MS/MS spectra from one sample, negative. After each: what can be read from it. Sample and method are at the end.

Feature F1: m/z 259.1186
57.034 : 1, 59.014 : 1, 96.960 : 2, 125.097 : 1, 153.129 : 37 (C10H17O-), 154.132 : 1, 155.108 : 1, 197.118 : 39 (C11H17O3- (CH2O3 lost)), 215.129 : 100 (C11H19O4- (CO2 lost)), 216.132 : 3, 217.108 : 1, 241.109 : 3, 259.119 : 5 (C12H19O6- (precursor))
The ion is C12H19O6-. CE 27.5.

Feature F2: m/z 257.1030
57.034 : 1 (C3H5O-), 59.014 : 11 (C2H3O2-), 69.034 : 2 (C4H5O-), 71.014 : 22 (C3H3O2-), 72.993 : 3 (C2HO3-), 73.030 : 1 (C3H5O2-), 81.034 : 1, 83.014 : 2 (C4H3O2-), 83.050 : 1, 84.021 : 1, 85.029 : 1, 95.050 : 4 (C6H7O-), 97.066 : 31 (C6H9O-), 101.024 : 1, 107.050 : 3 (C7H7O-), 109.066 : 2 (C7H9O-), 123.045 : 1, 123.082 : 1, 124.017 : 4 (C6H4O3-•), 125.061 : 17 (C7H9O2-), 133.066 : 1, 135.045 : 1, 135.081 : 2 (C9H11O-), 151.076 : 2 (C9H11O2-), 153.056 : 19 (C8H9O3-), 163.077 : 2 (C10H11O2- (C2H6O4 lost)), 165.056 : 2 (C9H9O3- (C3H8O3 lost)), 167.071 : 2 (C9H11O3- (C3H6O3 lost)), 179.071 : 2 (C10H11O3- (C2H6O3 lost)), 185.082 : 2 (C9H13O4- (C3H4O2 lost)), 189.056 : 1 (C11H9O3- (CH8O3 lost)), 195.102 : 1, 207.066 : 2 (C11H11O4- (CH6O2 lost)), 213.113 : 5 (C11H17O4- (CO2 lost)), 239.093 : 3 (C12H15O5- (H2O lost)), 257.103 : 100 (C12H17O6- (precursor))
The ion is C12H17O6-. CE 27.5.

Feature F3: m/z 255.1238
59.014 : 2, 71.014 : 1, 83.050 : 1, 141.092 : 1, 165.128 : 1, 167.144 : 2, 183.139 : 47 (C11H19O2- (C2O3 lost)), 193.123 : 1, 194.928 : 2, 211.134 : 100 (C12H19O3- (CO2 lost)), 212.137 : 3, 227.034 : 1, 255.124 : 79 (C13H19O5- (precursor))
Likely formula C13H20O5 ([M-H]-, ion C13H19O5-). CE 27.5.

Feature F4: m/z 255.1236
57.034 : 7 (C3H5O-), 59.014 : 17 (C2H3O2-), 67.055 : 3, 69.034 : 2, 83.050 : 1, 91.126 : 1, 93.034 : 1, 93.071 : 10 (C7H9-), 97.066 : 2, 99.009 : 4, 99.045 : 3, 111.082 : 2, 121.065 : 2, 123.118 : 7 (C9H15-), 136.053 : 2, 137.024 : 2, 149.061 : 2, 151.003 : 4, 151.077 : 2, 151.113 : 4, 160.089 : 2, 167.108 : 61 (C10H15O2- (C3H4O3 lost)), 167.144 : 5 (C11H19O- (C2O4 lost)), 169.087 : 2, 175.113 : 4 (C12H15O- (CH4O4 lost)), 193.051 : 2, 193.123 : 21 (C12H17O2- (CH2O3 lost)), 209.009 : 2, 211.061 : 4, 211.098 : 6 (C11H15O4- (C2H4O lost)), 211.134 : 100 (C12H19O3- (CO2 lost)), 212.138 : 4, 237.004 : 7, 237.113 : 3, 237.150 : 3, 255.124 : 94 (C13H19O5- (precursor))
Likely formula C13H20O5 ([M-H]-, ion C13H19O5-). CE 27.5.

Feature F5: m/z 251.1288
71.069 : 1, 109.030 : 2 (C6H5O2-), 110.037 : 8 (C6H6O2-•), 125.024 : 1 (C6H5O3-), 137.024 : 2 (C7H5O3-), 138.032 : 11 (C7H6O3-•), 142.028 : 1, 166.027 : 8 (C8H6O4-•), 179.035 : 1 (C9H7O4- (C5H12 lost)), 180.043 : 3 (C9H8O4-•), 198.017 : 1, 223.134 : 10 (C13H19O3- (CO lost)), 224.138 : 1, 251.129 : 100 (C14H19O4- (precursor))
Likely formula C14H20O4 ([M-H]-, ion C14H19O4-). CE 27.5.
Possible structures for C14H20O4 [M-H]- (probability): 21% CCCCCCCC1=C(O)C(=O)C(C)=C(O)C1=O (in silico); 5% 3-oct-1-enylbenzene-1,2,4,5-tetrol, CCCCCCC=Cc1c(O)c(O)cc(O)c1O; 74% not listed

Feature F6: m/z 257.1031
57.034 : 1, 59.014 : 1, 72.993 : 27 (C2HO3-), 87.009 : 18 (C3H3O3-), 97.066 : 1, 123.009 : 1, 124.017 : 2, 125.097 : 4 (C8H13O-), 127.113 : 1, 135.081 : 1, 149.097 : 1, 151.113 : 1, 165.092 : 1, 167.107 : 2, 171.103 : 2, 177.092 : 5 (C11H13O2- (CH4O4 lost)), 195.103 : 1, 199.097 : 3 (C10H15O4- (C2H2O2 lost)), 201.113 : 7 (C10H17O4- (C2O2 lost)), 211.098 : 2, 213.114 : 1, 221.082 : 9 (C12H13O4- (2 H2O lost)), 239.092 : 60 (C12H15O5- (H2O lost)), 240.096 : 2, 257.103 : 100 (C12H17O6- (precursor))
The ion is C12H17O6-. CE 27.5.

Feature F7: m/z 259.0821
59.014 : 5 (C2H3O2-), 69.094 : 2, 69.099 : 2, 71.014 : 2 (C3H3O2-), 72.993 : 3 (C2HO3-), 75.009 : 9 (C2H3O3-), 87.009 : 23 (C3H3O3-), 95.050 : 2 (C6H7O-), 97.029 : 2 (C5H5O2-), 97.066 : 8 (C6H9O-), 99.009 : 3 (C4H3O3-), 99.082 : 3 (C6H11O-), 109.029 : 4 (C6H5O2-), 109.066 : 2 (C7H9O-), 121.066 : 2 (C8H9O-), 123.082 : 4 (C8H11O-), 125.024 : 9 (C6H5O3-), 133.029 : 2 (C8H5O2-), 133.066 : 2 (C9H9O-), 137.024 : 3 (C7H5O3-), 137.061 : 7 (C8H9O2-), 138.032 : 5 (C7H6O3-•), 151.076 : 10 (C9H11O2-), 153.092 : 2 (C9H13O2-), 155.072 : 9 (C8H11O3-), 161.060 : 6 (C10H9O2- (CH6O5 lost)), 173.082 : 13 (C8H13O4- (C3H2O3 lost)), 179.071 : 41 (C10H11O3- (CH4O4 lost)), 181.051 : 2 (C9H9O4- (C2H6O3 lost)), 195.067 : 4 (C10H11O4- (CH2O2 + H2O lost)), 199.061 : 10 (C9H11O5- (C2H4O2 lost)), 213.077 : 3 (C10H13O5- (CH2O2 lost)), 223.061 : 21 (C11H11O5- (2 H2O lost)), 231.066 : 3, 241.072 : 10 (C11H13O6- (H2O lost)), 259.082 : 100 (C11H15O7- (precursor))
The ion is C11H15O7-. CE 27.5.

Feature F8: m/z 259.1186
59.014 : 28 (C2H3O2-), 137.097 : 7 (C9H13O-), 155.108 : 100 (C9H15O2-), 156.111 : 2, 171.103 : 16 (C9H15O3- (C3H4O3 lost)), 199.098 : 30 (C10H15O4- (C2H4O2 lost)), 217.108 : 71 (C10H17O5- (C2H2O lost)), 218.112 : 2, 259.119 : 14 (C12H19O6- (precursor))
The ion is C12H19O6-. CE 27.5.

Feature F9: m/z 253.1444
59.014 : 4 (C2H3O2-), 78.011 : 7, 96.993 : 1 (C4HO3-), 111.009 : 1, 124.988 : 1, 125.996 : 9, 139.004 : 4, 140.012 : 1, 151.149 : 1, 167.144 : 1 (C11H19O- (C3H2O3 lost)), 169.160 : 1 (C11H21O- (C3O3 lost)), 191.144 : 16 (C13H19O- (CH2O3 lost)), 192.147 : 1, 197.155 : 1 (C12H21O2- (C2O2 lost)), 209.155 : 1 (C13H21O2- (CO2 lost)), 253.144 : 100 (C14H21O4- (precursor))
The ion is C14H21O4-. CE 27.5.

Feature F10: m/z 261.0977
59.014 : 2, 69.082 : 5, 72.993 : 90 (C2HO3-), 83.050 : 1, 95.050 : 1, 96.960 : 1, 97.066 : 3, 99.045 : 1, 101.024 : 2, 125.097 : 4 (C8H13O-), 137.097 : 13 (C9H13O-), 155.108 : 28 (C9H15O2-), 157.087 : 1, 171.103 : 15 (C9H15O3- (C2H2O4 lost)), 181.087 : 4 (C10H13O3- (CH4O4 lost)), 187.097 : 2, 199.097 : 15 (C10H15O4- (CH2O3 lost)), 217.108 : 3, 217.144 : 1, 225.077 : 16 (C11H13O5- (2 H2O lost)), 243.087 : 17 (C11H15O6- (H2O lost)), 261.098 : 100 (C11H17O7- (precursor))
Likely formula C11H18O7 ([M-H]-, ion C11H17O7-). CE 27.5.
Possible structures for C11H18O7 [M-H]- (probability): 11% O=C(O)CCCCCCC(C(=O)O)C(O)C(=O)O (in silico); 89% not listed

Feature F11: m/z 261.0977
57.034 : 2, 59.014 : 4 (C2H3O2-), 60.993 : 4, 69.881 : 2, 69.884 : 2, 72.993 : 100 (C2HO3-), 73.029 : 2, 74.025 : 4, 83.050 : 2, 87.045 : 2, 95.050 : 3, 97.066 : 17 (C6H9O-), 99.045 : 3, 101.024 : 15 (C4H5O3-), 101.061 : 3, 111.045 : 1, 113.061 : 2, 115.077 : 2, 116.036 : 2, 125.061 : 2, 132.046 : 2, 135.082 : 2, 137.097 : 46 (C9H13O-), 143.071 : 1, 153.092 : 3, 155.108 : 6 (C9H15O2-), 163.076 : 2, 175.089 : 1, 181.087 : 9 (C10H13O3- (CH4O4 lost)), 187.098 : 4, 197.081 : 1, 199.098 : 46 (C10H15O4- (CH2O3 lost)), 225.076 : 2, 243.087 : 53 (C11H15O6- (H2O lost)), 244.091 : 1, 261.098 : 46 (C11H17O7- (precursor))
Likely formula C11H18O7 ([M-H]-, ion C11H17O7-). CE 27.5.
Possible structures for C11H18O7 [M-H]- (probability): 11% O=C(O)CCCCCCC(C(=O)O)C(O)C(=O)O (in silico); 89% not listed

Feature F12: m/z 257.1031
57.034 : 4 (C3H5O-), 58.006 : 1, 59.014 : 3 (C2H3O2-), 72.993 : 5 (C2HO3-), 73.029 : 5 (C3H5O2-), 85.030 : 14 (C4H5O2-), 97.066 : 11 (C6H9O-), 99.045 : 1 (C5H7O2-), 99.081 : 1, 109.066 : 9 (C7H9O-), 111.045 : 1, 113.061 : 1, 121.066 : 2 (C8H9O-), 125.061 : 2 (C7H9O2-), 127.077 : 7 (C7H11O2-), 135.045 : 1 (C8H7O2-), 136.053 : 1, 138.032 : 6 (C7H6O3-•), 143.071 : 1, 147.081 : 1, 149.097 : 6 (C10H13O-), 153.056 : 3 (C8H9O3-), 159.082 : 1, 162.069 : 1, 165.092 : 1, 167.108 : 4 (C10H15O2- (C2H2O4 lost)), 171.066 : 15 (C8H11O4- (C4H6O2 lost)), 177.092 : 31 (C11H13O2- (CH4O4 lost)), 178.095 : 1, 193.087 : 5 (C11H13O3- (CH2O2 + H2O lost)), 195.102 : 4 (C11H15O3- (CH2O3 lost)), 211.098 : 4 (C11H15O4- (CH2O2 lost)), 221.082 : 10 (C12H13O4- (2 H2O lost)), 239.092 : 19 (C12H15O5- (H2O lost)), 240.096 : 1, 257.103 : 100 (C12H17O6- (precursor))
The ion is C12H17O6-. CE 27.5.

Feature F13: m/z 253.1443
59.014 : 6 (C2H3O2-), 69.035 : 4 (C4H5O-), 83.050 : 1, 84.022 : 1, 96.022 : 1, 108.021 : 1, 110.037 : 1, 123.009 : 1, 136.017 : 2 (C7H4O3-•), 140.012 : 1, 151.149 : 4 (C11H19-), 167.144 : 3 (C11H19O- (C3H2O3 lost)), 169.160 : 7 (C11H21O- (C3O3 lost)), 179.144 : 4 (C12H19O- (C2H2O3 lost)), 181.160 : 7 (C12H21O- (C2O3 lost)), 195.139 : 1, 197.154 : 5 (C12H21O2- (C2O2 lost)), 209.154 : 20 (C13H21O2- (CO2 lost)), 210.159 : 1, 223.134 : 1 (C13H19O3- (CH2O lost)), 225.149 : 3 (C13H21O3- (CO lost)), 235.134 : 5 (C14H19O3- (H2O lost)), 235.170 : 1, 253.144 : 100 (C14H21O4- (precursor))
The ion is C14H21O4-. CE 27.5.

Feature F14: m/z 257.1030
57.034 : 1, 59.014 : 3, 72.993 : 14 (C2HO3-), 73.030 : 1, 87.009 : 35 (C3H3O3-), 97.066 : 1, 123.009 : 1, 123.081 : 1, 124.017 : 3, 125.097 : 5 (C8H13O-), 127.113 : 1, 135.082 : 1, 149.097 : 1, 151.113 : 1, 153.093 : 1, 155.108 : 1, 165.092 : 1, 167.107 : 2, 171.103 : 1, 177.092 : 5 (C11H13O2- (CH4O4 lost)), 193.087 : 1, 195.103 : 2, 199.098 : 3 (C10H15O4- (C2H2O2 lost)), 201.113 : 8 (C10H17O4- (C2O2 lost)), 211.097 : 2, 213.113 : 2, 221.082 : 10 (C12H13O4- (2 H2O lost)), 239.092 : 75 (C12H15O5- (H2O lost)), 240.095 : 2, 257.103 : 100 (C12H17O6- (precursor))
The ion is C12H17O6-. CE 27.5.

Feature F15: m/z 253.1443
59.014 : 4 (C2H3O2-), 71.014 : 1, 80.027 : 1, 89.024 : 1, 112.017 : 11 (C5H4O3-•), 125.024 : 1, 144.007 : 2, 165.128 : 1, 167.144 : 9 (C11H19O- (C3H2O3 lost)), 197.155 : 4 (C12H21O2- (C2O2 lost)), 197.191 : 2, 225.150 : 26 (C13H21O3- (CO lost)), 226.153 : 1, 253.144 : 100 (C14H21O4- (precursor))
Best ion formula, uncertain: C14H21O4-. CE 27.5.

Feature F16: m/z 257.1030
57.034 : 1 (C3H5O-), 58.006 : 1, 59.014 : 2 (C2H3O2-), 69.035 : 1, 71.014 : 10 (C3H3O2-), 72.993 : 2 (C2HO3-), 73.029 : 5 (C3H5O2-), 83.050 : 1 (C5H7O-), 85.029 : 2 (C4H5O2-), 95.050 : 1, 108.022 : 1, 111.045 : 1 (C6H7O2-), 111.082 : 7 (C7H11O-), 113.097 : 1 (C7H13O-), 121.030 : 1 (C7H5O2-), 121.066 : 1 (C8H9O-), 122.037 : 3 (C7H6O2-•), 123.045 : 3 (C7H7O2-), 123.082 : 6 (C8H11O-), 124.016 : 3 (C6H4O3-•), 139.076 : 2 (C8H11O2-), 141.092 : 4 (C8H13O2-), 149.097 : 5 (C10H13O-), 157.087 : 4 (C8H13O3-), 159.081 : 1 (C11H11O- (CH6O5 lost)), 167.072 : 1 (C9H11O3- (C3H6O3 lost)), 167.107 : 2 (C10H15O2- (C2H2O4 lost)), 177.092 : 18 (C11H13O2- (CH4O4 lost)), 185.082 : 22 (C9H13O4- (C3H4O2 lost)), 193.087 : 3 (C11H13O3- (CH2O2 + H2O lost)), 195.103 : 1, 199.097 : 1 (C10H15O4- (C2H2O2 lost)), 211.098 : 3 (C11H15O4- (CH2O2 lost)), 221.082 : 5 (C12H13O4- (2 H2O lost)), 239.092 : 13 (C12H15O5- (H2O lost)), 257.103 : 100 (C12H17O6- (precursor))
The ion is C12H17O6-. CE 27.5.

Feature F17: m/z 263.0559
59.014 : 3, 123.046 : 1, 162.122 : 1, 175.040 : 1, 176.047 : 11 (C10H8O3-•), 191.035 : 2, 192.043 : 2, 203.035 : 1, 205.014 : 9, 219.008 : 1, 219.030 : 49 (C11H7O5- (C2H4O lost)), 220.037 : 89 (C11H8O5-•), 221.040 : 3, 233.010 : 3, 248.032 : 71 (C12H8O6-•), 249.036 : 3, 263.056 : 100 (C13H11O6- (precursor))
The ion is C13H11O6-. Class: Naphthalenes. CE 27.5.

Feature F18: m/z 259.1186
57.034 : 3 (C3H5O-), 59.014 : 69 (C2H3O2-), 73.029 : 1, 78.959 : 1, 89.978 : 1, 96.960 : 13, 97.066 : 18 (C6H9O-), 99.045 : 5 (C5H7O2-), 127.113 : 3 (C8H15O-), 137.097 : 5 (C9H13O-), 141.056 : 12 (C7H9O3-), 153.093 : 1, 153.129 : 2, 155.108 : 2, 159.066 : 1, 169.123 : 1, 169.812 : 1, 171.102 : 2, 179.107 : 1, 181.087 : 2, 197.118 : 12 (C11H17O3- (CH2O3 lost)), 199.097 : 13 (C10H15O4- (C2H4O2 lost)), 215.129 : 7 (C11H19O4- (CO2 lost)), 241.107 : 5, 259.119 : 100 (C12H19O6- (precursor))
The ion is C12H19O6-. CE 27.5.

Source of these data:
Species named by the depositors: Ardisia japonica
MS platform: Q Exactive
Project: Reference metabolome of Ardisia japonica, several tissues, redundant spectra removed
